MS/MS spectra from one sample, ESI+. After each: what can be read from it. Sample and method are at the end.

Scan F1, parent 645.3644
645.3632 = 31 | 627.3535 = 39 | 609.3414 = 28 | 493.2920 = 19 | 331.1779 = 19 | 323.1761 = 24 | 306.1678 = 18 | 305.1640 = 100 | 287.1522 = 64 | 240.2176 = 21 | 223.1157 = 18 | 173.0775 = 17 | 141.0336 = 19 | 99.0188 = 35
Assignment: Formula only (level 4): C38H46F2N4O3, [M+H]+. Retention 4.1 min.
Peak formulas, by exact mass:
  645.3632 = C38H47F2N4O3+ (precursor)
  627.3535 = C38H45F2N4O2+ loss of H2O
  609.3414 = C38H43F2N4O+ loss of 2 H2O
  331.1779 = C17H23N4O3+
  305.1640 = C20H21N2O+
  287.1522 = C12H20FN4O3+
  223.1157 = C13H15F2N+•
  173.0775 = C9H11F2O+
  99.0188 = C3H3N2O2+

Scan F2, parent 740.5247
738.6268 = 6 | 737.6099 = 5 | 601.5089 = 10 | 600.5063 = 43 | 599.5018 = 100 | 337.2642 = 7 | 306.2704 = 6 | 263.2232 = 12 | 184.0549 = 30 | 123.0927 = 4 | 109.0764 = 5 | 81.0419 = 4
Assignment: Lipid: PE 36:4 (C41H74NO8P, [M+H]+). Retention 5.8 min.
Peak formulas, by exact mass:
  599.5018 = C39H67O4+
  263.2232 = C17H29NO+•

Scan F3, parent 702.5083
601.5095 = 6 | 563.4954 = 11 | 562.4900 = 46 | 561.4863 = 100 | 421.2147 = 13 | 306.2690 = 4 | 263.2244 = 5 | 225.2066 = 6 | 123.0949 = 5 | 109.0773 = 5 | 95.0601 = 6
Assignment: Level 3: PE 33:2 | C38H72NO8P | [M+H]+. Only the total of carbons and double bonds is known. Retention 6.2 min.
Peak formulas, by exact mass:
  561.4863 = C36H65O4+

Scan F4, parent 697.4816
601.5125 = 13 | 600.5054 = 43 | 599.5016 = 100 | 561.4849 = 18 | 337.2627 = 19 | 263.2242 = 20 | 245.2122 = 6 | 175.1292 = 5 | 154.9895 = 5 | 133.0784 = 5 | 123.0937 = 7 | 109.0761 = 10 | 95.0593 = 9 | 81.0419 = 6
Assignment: C39H70O8P+; most likely C39H69O8P as [M+H]+. No structure assigned. Class: Glycerophospholipids. Retention 6.3 min.
Peak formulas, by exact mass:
  599.5016 = C39H67O4+ loss of H3PO4
  561.4849 = C36H65O4+
  245.2122 = C14H29O3+
  154.9895 = C6H4O3P+

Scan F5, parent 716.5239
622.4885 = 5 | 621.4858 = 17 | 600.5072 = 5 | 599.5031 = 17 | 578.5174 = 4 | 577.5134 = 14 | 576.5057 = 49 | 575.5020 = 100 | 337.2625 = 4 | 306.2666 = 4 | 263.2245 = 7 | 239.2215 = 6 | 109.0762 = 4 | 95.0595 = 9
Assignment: PE 34:2, C39H74NO8P, [M+H]+; phosphatidylethanolamine by its class-specific fragments. Sum composition; the individual chains are not resolved. Retention 6.7 min.
Peak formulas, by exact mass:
  621.4858 = C34H70O7P+ loss of C5H5NO
  575.5020 = C37H67O4+

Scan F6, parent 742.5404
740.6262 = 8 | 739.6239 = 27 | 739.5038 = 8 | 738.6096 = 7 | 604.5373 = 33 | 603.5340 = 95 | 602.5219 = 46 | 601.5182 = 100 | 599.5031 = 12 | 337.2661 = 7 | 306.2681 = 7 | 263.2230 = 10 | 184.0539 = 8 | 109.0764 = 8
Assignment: PE 36:3, C41H76NO8P, [M+H]+; phosphatidylethanolamine by its class-specific fragments. Retention 7.2 min.
Peak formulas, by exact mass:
  603.5340 = C39H71O4+
  601.5182 = C39H69O4+
  599.5031 = C39H67O4+
  263.2230 = C14H31O4+

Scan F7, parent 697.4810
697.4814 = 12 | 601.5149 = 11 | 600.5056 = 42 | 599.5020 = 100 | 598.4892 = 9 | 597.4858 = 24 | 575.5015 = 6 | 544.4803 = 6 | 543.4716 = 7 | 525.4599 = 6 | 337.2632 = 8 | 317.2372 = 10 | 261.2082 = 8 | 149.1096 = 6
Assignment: C39H70O8P+; most likely C39H69O8P as [M+H]+. No structure assigned. Retention 7.4 min.
Peak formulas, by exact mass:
  697.4814 = C39H70O8P+ (precursor)
  599.5020 = C39H67O4+ loss of H3PO4
  597.4858 = C39H65O4+ loss of H5O4P
  575.5015 = C37H67O4+

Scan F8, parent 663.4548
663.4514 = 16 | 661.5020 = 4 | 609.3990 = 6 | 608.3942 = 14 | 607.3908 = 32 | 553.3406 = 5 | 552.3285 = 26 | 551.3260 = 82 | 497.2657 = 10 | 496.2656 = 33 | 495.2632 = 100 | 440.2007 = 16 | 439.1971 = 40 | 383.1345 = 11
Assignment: Putatively Tris(2,4-di-tert-butylphenyl)phosphate (C42H63O4P, [M+H]+): CC(C)(C)c1ccc(OP(=O)(Oc2ccc(C(C)(C)C)cc2C(C)(C)C)Oc2ccc(C(C)(C)C)cc2C(C)(C)C)c(C(C)(C)C)c1 A positional isomer or stereoisomer could give the same spectrum. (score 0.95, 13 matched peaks). Retention 8.5 min.
Peak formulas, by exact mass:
  663.4514 = C42H64O4P+ (precursor)
  607.3908 = C38H56O4P+ loss of C4H8
  551.3260 = C34H48O4P+
  495.2632 = C30H40O4P+

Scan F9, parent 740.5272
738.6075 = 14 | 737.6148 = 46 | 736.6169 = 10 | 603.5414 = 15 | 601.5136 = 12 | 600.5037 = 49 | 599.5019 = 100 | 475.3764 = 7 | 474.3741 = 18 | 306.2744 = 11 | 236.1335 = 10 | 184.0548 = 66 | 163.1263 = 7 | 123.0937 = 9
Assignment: Level 3: PE 36:4 | C41H74NO8P | [M+H]+. Only the total of carbons and double bonds is known. Retention 9.4 min.
Peak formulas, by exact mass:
  599.5019 = C39H67O4+

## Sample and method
Species: Cantharellus subalbidus
Mass spectrometer: impact HD
Run details: material: mushroom fruiting body tissue; setting: wild collected, mushroom festival, rural; extract: methanol
Dataset: Mount Pisgah Mushrooms 2019 Samples
MassIVE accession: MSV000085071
